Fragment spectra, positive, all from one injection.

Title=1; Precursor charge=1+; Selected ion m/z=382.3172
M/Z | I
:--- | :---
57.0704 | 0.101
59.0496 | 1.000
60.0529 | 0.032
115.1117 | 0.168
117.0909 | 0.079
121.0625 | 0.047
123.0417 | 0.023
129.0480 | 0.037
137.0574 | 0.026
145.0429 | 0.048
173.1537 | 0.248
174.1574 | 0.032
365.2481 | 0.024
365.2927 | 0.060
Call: Likely formula C19H40O6 ([M+NH4]+, ion C19H44NO6+). Likely class: Organooxygen compounds. Retention 4.9 min.
Candidates for C19H40O6 [M+NH4]+, with the chance of each: 5,8,11,14-tetramethyl-4,7,10,13,16-pentaoxaicosan-2-ol, CCCCOCC(C)OCC(C)OCC(C)OCC(C)OCC(C)O (0.21); CCCCOC(C)COC(C)COC(C)COC(C)COC(C)CO (0.10); CC(C)COC(C)COC(C)COC(C)COC(C)COC(C)CO (0.06); other (0.63)
Fragment ions: 57.0704: C4H9+; 59.0496: C3H7O+; 115.1117: C7H15O+; 117.0909: C6H13O2+; 173.1537: C10H21O2+

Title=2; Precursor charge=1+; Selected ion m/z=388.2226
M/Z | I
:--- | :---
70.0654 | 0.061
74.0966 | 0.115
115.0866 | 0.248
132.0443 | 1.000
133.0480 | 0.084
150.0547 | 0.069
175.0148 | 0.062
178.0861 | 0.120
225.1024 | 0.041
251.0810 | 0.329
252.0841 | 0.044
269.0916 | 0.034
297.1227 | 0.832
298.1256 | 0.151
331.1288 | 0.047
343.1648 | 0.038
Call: Likely formula C21H26N2O4 ([M+NH4]+, ion C21H30N3O4+). Likely class: Benzene and substituted derivatives. Retention 4.8 min.
Fragment ions: 70.0654: C4H8N+; 74.0966: C4H12N+; 115.0866: C5H11N2O+; 132.0443: C8H6NO+; 150.0547: C8H8NO2+; 178.0861: C10H12NO2+; 225.1024: C14H13N2O+

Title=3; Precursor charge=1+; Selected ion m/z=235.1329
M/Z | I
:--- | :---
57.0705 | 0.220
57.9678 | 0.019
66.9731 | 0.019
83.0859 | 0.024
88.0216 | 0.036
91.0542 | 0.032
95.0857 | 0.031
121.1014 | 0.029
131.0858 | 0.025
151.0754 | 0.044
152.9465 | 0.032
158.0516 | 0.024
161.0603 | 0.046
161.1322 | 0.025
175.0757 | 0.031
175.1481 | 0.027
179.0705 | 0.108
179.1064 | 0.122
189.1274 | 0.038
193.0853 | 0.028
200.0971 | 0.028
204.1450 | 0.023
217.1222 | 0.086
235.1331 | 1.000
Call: The ion is C14H19O3+. Retention 4.8 min.
Fragment ions: 57.0705: C4H9+; 83.0859: C6H11+; 91.0542: C7H7+; 95.0857: C7H11+; 121.1014: C9H13+; 131.0858: C10H11+; 151.0754: C9H11O2+; 161.0603: C10H9O2+; 161.1322: C12H17+; 175.0757: C11H11O2+; 179.0705: C10H11O3+; 179.1064: C11H15O2+; 189.1274: C13H17O+; 193.0853: C11H13O3+; 217.1222: C14H17O2+; 235.1331: precursor

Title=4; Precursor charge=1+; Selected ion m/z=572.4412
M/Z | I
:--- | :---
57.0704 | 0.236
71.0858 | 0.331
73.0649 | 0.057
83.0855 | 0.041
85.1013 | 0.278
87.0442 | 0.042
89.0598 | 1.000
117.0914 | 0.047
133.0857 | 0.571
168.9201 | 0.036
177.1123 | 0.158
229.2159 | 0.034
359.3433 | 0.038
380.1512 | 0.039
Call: Likely formula C28H58O10 ([M+NH4]+, ion C28H62NO10+). Likely class: Organooxygen compounds. Retention 5.2 min.
Candidates for C28H58O10 [M+NH4]+, with the chance of each: CCCCCCCCCCOCCOCCOCCOCCOCCOCCOCCOCCOCCO (0.13); CCCCCCC(CCC)OCCOCCOCCOCCOCCOCCOCCOCCOCCO (0.05); CCCCCCCCC(C)OCCOCCOCCOCCOCCOCCOCCOCCOCCO (in silico) (0.04); other (0.78)
Fragment ions: 57.0704: C4H9+; 71.0858: C5H11+; 73.0649: C4H9O+; 83.0855: C6H11+; 85.1013: C6H13+; 87.0442: C4H7O2+; 89.0598: C4H9O2+; 117.0914: C6H13O2+; 133.0857: C6H13O3+; 177.1123: C8H17O4+

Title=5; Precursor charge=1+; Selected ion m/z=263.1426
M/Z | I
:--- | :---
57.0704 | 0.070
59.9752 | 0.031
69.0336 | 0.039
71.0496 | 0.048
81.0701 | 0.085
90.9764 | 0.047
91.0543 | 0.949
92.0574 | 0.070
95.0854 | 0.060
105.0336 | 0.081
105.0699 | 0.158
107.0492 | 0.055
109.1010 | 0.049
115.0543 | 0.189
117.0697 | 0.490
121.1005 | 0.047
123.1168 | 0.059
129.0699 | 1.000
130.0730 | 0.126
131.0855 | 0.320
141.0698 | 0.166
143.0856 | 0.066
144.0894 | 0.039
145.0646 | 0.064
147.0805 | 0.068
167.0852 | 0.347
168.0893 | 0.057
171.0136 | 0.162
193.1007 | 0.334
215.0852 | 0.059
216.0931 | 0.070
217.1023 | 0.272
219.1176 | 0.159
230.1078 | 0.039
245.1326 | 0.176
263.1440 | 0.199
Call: The ion is C19H19O+. Retention 5.0 min.
Fragment ions: 57.0704: C4H9+; 71.0496: C4H7O+; 81.0701: C6H9+; 91.0543: C7H7+; 95.0854: C7H11+; 105.0336: C7H5O+; 105.0699: C8H9+; 107.0492: C7H7O+; 109.1010: C8H13+; 115.0543: C9H7+; 117.0697: C9H9+; 121.1005: C9H13+; 129.0699: C10H9+; 131.0855: C10H11+; 141.0698: C11H9+; 143.0856: C11H11+; 145.0646: C10H9O+; 147.0805: C10H11O+; 167.0852: C13H11+; 193.1007: C15H13+; 215.0852: C17H11+; 217.1023: C17H13+; 219.1176: C17H15+; 245.1326: C19H17+; 263.1440: precursor

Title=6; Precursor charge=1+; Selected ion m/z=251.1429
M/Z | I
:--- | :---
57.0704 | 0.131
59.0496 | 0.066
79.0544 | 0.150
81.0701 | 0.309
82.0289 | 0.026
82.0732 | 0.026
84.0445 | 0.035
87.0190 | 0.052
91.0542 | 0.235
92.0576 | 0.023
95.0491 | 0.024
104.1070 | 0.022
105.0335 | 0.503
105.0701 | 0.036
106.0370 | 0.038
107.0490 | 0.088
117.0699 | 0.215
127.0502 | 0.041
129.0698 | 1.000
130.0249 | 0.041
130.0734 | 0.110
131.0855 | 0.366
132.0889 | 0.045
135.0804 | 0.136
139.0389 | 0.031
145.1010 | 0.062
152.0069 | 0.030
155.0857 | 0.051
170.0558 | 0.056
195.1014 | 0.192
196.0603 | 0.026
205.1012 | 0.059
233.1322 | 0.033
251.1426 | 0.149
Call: The ion is C18H19O+. Retention 4.9 min.
Fragment ions: 57.0704: C4H9+; 59.0496: C3H7O+; 79.0544: C6H7+; 81.0701: C6H9+; 91.0542: C7H7+; 105.0335: C7H5O+; 107.0490: C7H7O+; 117.0699: C9H9+; 129.0698: C10H9+; 131.0855: C10H11+; 135.0804: C9H11O+; 145.1010: C11H13+; 155.0857: C12H11+; 205.1012: C16H13+; 251.1426: precursor

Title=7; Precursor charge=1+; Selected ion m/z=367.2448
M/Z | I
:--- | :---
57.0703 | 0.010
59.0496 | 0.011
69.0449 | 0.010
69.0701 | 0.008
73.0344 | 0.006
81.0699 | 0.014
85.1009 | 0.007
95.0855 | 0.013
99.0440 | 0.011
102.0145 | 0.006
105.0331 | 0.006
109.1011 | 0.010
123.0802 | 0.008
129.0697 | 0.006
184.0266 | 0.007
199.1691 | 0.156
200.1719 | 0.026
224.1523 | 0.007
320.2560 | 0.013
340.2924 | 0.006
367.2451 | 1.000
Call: The ion is C19H36NaO5+. This ion alone may not settle the call. Retention 5.1 min.
Fragment ions: 57.0703: C4H9+; 59.0496: C3H7O+; 69.0701: C5H9+; 81.0699: C6H9+; 85.1009: C6H13+; 95.0855: C7H11+; 99.0440: C5H7O2+; 109.1011: C8H13+; 123.0802: C8H11O+; 199.1691: C12H23O2+; 367.2451: precursor

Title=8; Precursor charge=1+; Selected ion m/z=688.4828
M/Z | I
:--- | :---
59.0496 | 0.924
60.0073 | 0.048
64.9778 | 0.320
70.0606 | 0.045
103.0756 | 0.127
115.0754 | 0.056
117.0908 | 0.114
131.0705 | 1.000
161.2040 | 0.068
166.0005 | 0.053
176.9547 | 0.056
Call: Likely formula C33H66O13 ([M+NH4]+, ion C33H70NO13+). Likely class: Organooxygen compounds. Retention 4.9 min.
Candidates for C33H66O13 [M+NH4]+, with the chance of each: CC(O)COC(C)COC(C)COC(C)COC(C)COC(C)COC(C)COC(C)COC(C)COC(C)COC(C)C(=O)O (in silico) (0.10); CC(O)COC(C)COC(C)COC(C)COC(C)COC(C)COC(C)COC(C)COC(C)COC(C)COCCC(=O)O (0.08); other (0.82)
Fragment ions: 59.0496: C3H7O+; 103.0756: C5H11O2+; 115.0754: C6H11O2+; 117.0908: C6H13O2+; 131.0705: C6H11O3+

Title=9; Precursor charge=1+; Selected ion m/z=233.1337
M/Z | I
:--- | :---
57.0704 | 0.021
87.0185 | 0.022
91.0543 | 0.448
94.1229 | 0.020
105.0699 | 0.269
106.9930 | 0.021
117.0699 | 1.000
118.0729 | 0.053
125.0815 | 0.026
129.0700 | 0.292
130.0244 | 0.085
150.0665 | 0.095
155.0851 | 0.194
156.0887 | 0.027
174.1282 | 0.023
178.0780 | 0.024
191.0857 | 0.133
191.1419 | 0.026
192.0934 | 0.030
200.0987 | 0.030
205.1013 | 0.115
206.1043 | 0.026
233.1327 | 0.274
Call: The ion is C18H17+. Retention 4.9 min.
Fragment ions: 91.0543: C7H7+; 105.0699: C8H9+; 117.0699: C9H9+; 129.0700: C10H9+; 155.0851: C12H11+; 191.0857: C15H11+; 205.1013: C16H13+; 233.1327: precursor

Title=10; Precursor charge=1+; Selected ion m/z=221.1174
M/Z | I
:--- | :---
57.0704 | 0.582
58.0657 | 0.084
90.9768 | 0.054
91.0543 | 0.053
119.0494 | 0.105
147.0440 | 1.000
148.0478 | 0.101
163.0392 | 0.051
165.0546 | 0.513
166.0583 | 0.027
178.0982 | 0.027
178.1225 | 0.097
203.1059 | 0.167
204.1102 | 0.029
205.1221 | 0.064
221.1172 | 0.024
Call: The ion is C13H17O3+. Likely class: Cinnamic acids and derivatives. Retention 5.1 min.
Fragment ions: 57.0704: C4H9+; 91.0543: C7H7+; 119.0494: C8H7O+; 147.0440: C9H7O2+; 163.0392: C9H7O3+; 165.0546: C9H9O3+; 203.1059: C13H15O2+; 221.1172: precursor

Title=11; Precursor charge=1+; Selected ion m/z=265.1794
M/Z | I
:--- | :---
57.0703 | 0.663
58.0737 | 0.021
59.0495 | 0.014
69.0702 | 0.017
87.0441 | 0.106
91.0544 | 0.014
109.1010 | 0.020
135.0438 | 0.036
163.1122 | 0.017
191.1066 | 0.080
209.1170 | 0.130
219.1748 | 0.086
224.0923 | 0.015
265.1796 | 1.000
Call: The ion is C16H25O3+. Retention 4.9 min.
Fragment ions: 57.0703: C4H9+; 87.0441: C4H7O2+; 135.0438: C8H7O2+; 191.1066: C12H15O2+; 209.1170: C12H17O3+; 219.1748: C15H23O+; 265.1796: precursor

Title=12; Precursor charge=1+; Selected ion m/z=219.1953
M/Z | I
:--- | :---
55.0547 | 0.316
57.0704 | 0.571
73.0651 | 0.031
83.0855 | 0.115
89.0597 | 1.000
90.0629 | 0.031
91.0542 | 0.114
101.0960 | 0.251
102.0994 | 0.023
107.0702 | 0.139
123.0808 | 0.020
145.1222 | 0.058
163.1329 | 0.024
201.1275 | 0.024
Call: The ion is C12H27O3+. Likely class: Organooxygen compounds. Retention 5.0 min.
Fragment ions: 55.0547: C4H7+; 57.0704: C4H9+; 83.0855: C6H11+; 101.0960: C6H13O+; 107.0702: C4H11O3+; 145.1222: C8H17O2+

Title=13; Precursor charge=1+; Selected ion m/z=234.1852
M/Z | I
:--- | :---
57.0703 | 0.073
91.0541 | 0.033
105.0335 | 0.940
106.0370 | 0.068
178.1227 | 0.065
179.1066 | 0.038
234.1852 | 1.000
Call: The ion is C15H24NO+. Likely class: Benzene and substituted derivatives. Retention 5.1 min.
Fragment ions: 57.0703: C4H9+; 105.0335: C7H5O+; 178.1227: C11H16NO+; 234.1852: precursor

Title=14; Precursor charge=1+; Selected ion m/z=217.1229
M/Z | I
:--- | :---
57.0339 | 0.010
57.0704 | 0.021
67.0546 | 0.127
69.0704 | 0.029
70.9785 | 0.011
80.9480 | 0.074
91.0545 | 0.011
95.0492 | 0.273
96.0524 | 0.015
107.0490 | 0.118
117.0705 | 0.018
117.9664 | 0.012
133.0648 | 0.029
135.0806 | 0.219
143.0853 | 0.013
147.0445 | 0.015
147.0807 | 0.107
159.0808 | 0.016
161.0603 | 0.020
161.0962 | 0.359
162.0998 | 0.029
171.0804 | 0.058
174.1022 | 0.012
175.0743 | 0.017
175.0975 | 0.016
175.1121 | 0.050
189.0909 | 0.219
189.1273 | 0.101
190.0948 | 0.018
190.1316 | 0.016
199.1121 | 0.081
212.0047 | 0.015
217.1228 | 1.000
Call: The ion is C14H17O2+. Retention 4.8 min.
Fragment ions: 57.0704: C4H9+; 67.0546: C5H7+; 69.0704: C5H9+; 95.0492: C6H7O+; 107.0490: C7H7O+; 117.0705: C9H9+; 133.0648: C9H9O+; 135.0806: C9H11O+; 147.0445: C9H7O2+; 147.0807: C10H11O+; 159.0808: C11H11O+; 161.0603: C10H9O2+; 161.0962: C11H13O+; 171.0804: C12H11O+; 175.1121: C12H15O+; 189.0909: C12H13O2+; 189.1273: C13H17O+; 199.1121: C14H15O+; 217.1228: precursor

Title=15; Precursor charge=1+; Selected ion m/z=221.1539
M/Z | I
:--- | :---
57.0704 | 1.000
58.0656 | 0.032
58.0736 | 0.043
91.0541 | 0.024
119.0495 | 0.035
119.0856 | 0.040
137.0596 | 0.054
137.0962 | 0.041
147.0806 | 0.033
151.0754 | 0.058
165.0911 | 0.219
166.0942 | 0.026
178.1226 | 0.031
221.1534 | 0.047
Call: The ion is C14H21O2+. Likely class: Prenol lipids. Retention 5.1 min.
Fragment ions: 57.0704: C4H9+; 137.0596: C8H9O2+; 137.0962: C9H13O+; 151.0754: C9H11O2+; 165.0911: C10H13O2+; 221.1534: precursor

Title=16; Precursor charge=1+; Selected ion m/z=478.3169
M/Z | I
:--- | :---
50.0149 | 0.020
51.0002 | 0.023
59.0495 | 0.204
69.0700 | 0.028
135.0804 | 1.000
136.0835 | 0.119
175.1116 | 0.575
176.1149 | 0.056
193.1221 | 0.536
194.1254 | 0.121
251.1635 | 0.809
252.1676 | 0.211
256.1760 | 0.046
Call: Likely formula C27H40O6 ([M+NH4]+, ion C27H44NO6+). Likely class: Benzene and substituted derivatives. Retention 5.1 min.
Candidates for C27H40O6 [M+NH4]+, with the chance of each: CC(O)COC(C)COc1ccc(C(C)(C)c2ccc(OCC(C)OCC(C)O)cc2)cc1 (0.30); CC(CO)OCC(C)Oc1ccc(C(C)(C)c2ccc(OC(C)COC(C)CO)cc2)cc1 (0.05); other (0.65)
Fragment ions: 59.0495: C3H7O+; 135.0804: C9H11O+; 175.1116: C12H15O+; 193.1221: C12H17O2+; 251.1635: C15H23O3+

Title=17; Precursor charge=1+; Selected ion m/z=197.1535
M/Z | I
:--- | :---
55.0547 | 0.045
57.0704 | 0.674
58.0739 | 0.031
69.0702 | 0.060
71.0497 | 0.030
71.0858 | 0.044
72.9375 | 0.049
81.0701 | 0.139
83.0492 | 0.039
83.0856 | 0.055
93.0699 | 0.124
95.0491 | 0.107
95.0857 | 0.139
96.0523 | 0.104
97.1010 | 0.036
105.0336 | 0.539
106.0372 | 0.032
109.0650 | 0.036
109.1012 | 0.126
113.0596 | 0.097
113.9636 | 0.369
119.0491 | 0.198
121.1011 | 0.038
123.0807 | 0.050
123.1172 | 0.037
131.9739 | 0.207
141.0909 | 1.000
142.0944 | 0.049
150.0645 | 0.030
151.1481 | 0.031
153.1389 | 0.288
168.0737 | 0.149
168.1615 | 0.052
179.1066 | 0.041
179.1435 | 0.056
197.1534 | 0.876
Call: The ion is C12H21O2+. Retention 5.0 min.
Fragment ions: 55.0547: C4H7+; 57.0704: C4H9+; 69.0702: C5H9+; 71.0858: C5H11+; 81.0701: C6H9+; 83.0856: C6H11+; 93.0699: C7H9+; 95.0491: C6H7O+; 95.0857: C7H11+; 109.1012: C8H13+; 113.0596: C6H9O2+; 123.0807: C8H11O+; 141.0909: C8H13O2+; 179.1435: C12H19O+; 197.1534: precursor

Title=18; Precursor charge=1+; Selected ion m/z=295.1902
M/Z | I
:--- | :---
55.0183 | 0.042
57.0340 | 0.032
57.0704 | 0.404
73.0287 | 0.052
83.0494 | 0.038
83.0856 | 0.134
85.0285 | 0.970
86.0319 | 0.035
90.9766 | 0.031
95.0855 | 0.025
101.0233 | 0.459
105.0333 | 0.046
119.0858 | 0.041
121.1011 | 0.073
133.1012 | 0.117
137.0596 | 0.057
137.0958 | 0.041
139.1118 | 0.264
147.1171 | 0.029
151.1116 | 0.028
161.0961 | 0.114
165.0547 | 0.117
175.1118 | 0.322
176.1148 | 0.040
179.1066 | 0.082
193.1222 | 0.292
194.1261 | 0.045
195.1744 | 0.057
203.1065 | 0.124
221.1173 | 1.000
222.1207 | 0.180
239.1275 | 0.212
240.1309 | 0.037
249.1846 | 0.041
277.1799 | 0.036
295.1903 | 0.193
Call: Likely formula C17H26O4 ([M+H]+, ion C17H27O4+). Retention 4.8 min.
Fragment ions: 55.0183: C3H3O+; 57.0704: C4H9+; 73.0287: C3H5O2+; 83.0856: C6H11+; 85.0285: C4H5O2+; 101.0233: C4H5O3+; 105.0333: C7H5O+; 119.0858: C9H11+; 121.1011: C9H13+; 133.1012: C10H13+; 137.0596: C8H9O2+; 137.0958: C9H13O+; 139.1118: C9H15O+; 161.0961: C11H13O+; 165.0547: C9H9O3+; 175.1118: C12H15O+; 179.1066: C11H15O2+; 193.1222: C12H17O2+; 195.1744: C13H23O+; 221.1173: C13H17O3+; 239.1275: C13H19O4+; 249.1846: C16H25O2+; 295.1903: precursor

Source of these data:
MS platform: Q Exactive
Run type: blank
Title: ONR MouseStudy
